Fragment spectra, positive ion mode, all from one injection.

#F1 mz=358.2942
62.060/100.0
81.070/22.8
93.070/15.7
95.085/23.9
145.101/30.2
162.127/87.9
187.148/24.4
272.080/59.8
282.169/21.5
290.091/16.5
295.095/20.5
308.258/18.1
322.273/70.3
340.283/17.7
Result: The ion is C20H40NO4+. Eluted at 305 s.
Peaks: 62.060 = C2H8NO+; 81.070 = C6H9+; 93.070 = C7H9+; 95.085 = C7H11+; 145.101 = C11H13+; 162.127 = C11H16N+; 187.148 = C14H19+; 308.258 = C19H34NO2+ (loss of CH6O2); 322.273 = C20H36NO2+ (loss of 2 H2O); 340.283 = C20H38NO3+ (loss of H2O)

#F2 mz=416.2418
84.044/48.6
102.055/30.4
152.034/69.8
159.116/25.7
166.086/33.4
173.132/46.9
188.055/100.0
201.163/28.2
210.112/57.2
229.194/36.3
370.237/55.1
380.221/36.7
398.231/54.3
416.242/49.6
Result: The ion is C24H34NO5+. Eluted at 304 s.
Peaks: 84.044 = C4H6NO+; 102.055 = C4H8NO2+; 152.034 = C7H6NO3+; 159.116 = C12H15+; 166.086 = C9H12NO2+; 173.132 = C13H17+; 188.055 = C7H10NO5+; 201.163 = C15H21+; 210.112 = C11H16NO3+; 229.194 = C17H25+; 370.237 = C23H32NO3+ (loss of CH2O2); 380.221 = C24H30NO3+ (loss of 2 H2O); 398.231 = C24H32NO4+ (loss of H2O); 416.242 = precursor

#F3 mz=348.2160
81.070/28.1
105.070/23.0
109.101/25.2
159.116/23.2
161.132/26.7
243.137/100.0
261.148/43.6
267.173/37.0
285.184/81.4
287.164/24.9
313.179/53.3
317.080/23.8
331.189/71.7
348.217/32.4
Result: The ion is C20H30NO4+. Eluted at 303 s.
Peaks: 81.070 = C6H9+; 105.070 = C8H9+; 109.101 = C8H13+; 159.116 = C12H15+; 161.132 = C12H17+; 243.137 = C16H19O2+; 261.148 = C16H21O3+ (loss of C4H9NO); 267.173 = C19H23O+ (loss of CH7NO3); 285.184 = C19H25O2+ (loss of CH5NO2); 287.164 = C18H23O3+ (loss of C2H7NO); 313.179 = C20H25O3+ (loss of H2O + NH3); 331.189 = C20H27O4+ (loss of NH3); 348.217 = precursor

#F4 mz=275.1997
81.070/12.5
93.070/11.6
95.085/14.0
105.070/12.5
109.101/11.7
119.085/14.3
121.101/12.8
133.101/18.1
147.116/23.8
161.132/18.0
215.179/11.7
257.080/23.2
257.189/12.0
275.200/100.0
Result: The ion is C18H27O2+. Eluted at 305 s.
Peaks: 81.070 = C6H9+; 93.070 = C7H9+; 95.085 = C7H11+; 105.070 = C8H9+; 109.101 = C8H13+; 119.085 = C9H11+; 121.101 = C9H13+; 133.101 = C10H13+; 147.116 = C11H15+; 161.132 = C12H17+; 215.179 = C16H23+ (loss of C2H4O2); 257.189 = C18H25O+ (loss of H2O); 275.200 = precursor

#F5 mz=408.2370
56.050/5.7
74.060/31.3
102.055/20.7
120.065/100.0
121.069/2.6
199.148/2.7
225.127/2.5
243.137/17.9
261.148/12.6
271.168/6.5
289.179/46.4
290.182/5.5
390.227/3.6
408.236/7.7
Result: Likely formula C22H33NO6 ([M+H]+, ion C22H34NO6+). Eluted at 305 s.
Peaks: 56.050 = C3H6N+; 74.060 = C3H8NO+; 102.055 = C4H8NO2+; 120.065 = C4H10NO3+; 243.137 = C16H19O2+; 261.148 = C16H21O3+; 271.168 = C18H23O2+; 289.179 = C18H25O3+; 408.236 = precursor

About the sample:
Species: Alternaria
MS platform: Q Exactive
Run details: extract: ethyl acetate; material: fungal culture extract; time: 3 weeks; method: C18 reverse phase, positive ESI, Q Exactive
Project: Chemical and Genetic Fungal Diversity
Keywords: LCMS, ALTERNARIA
MassIVE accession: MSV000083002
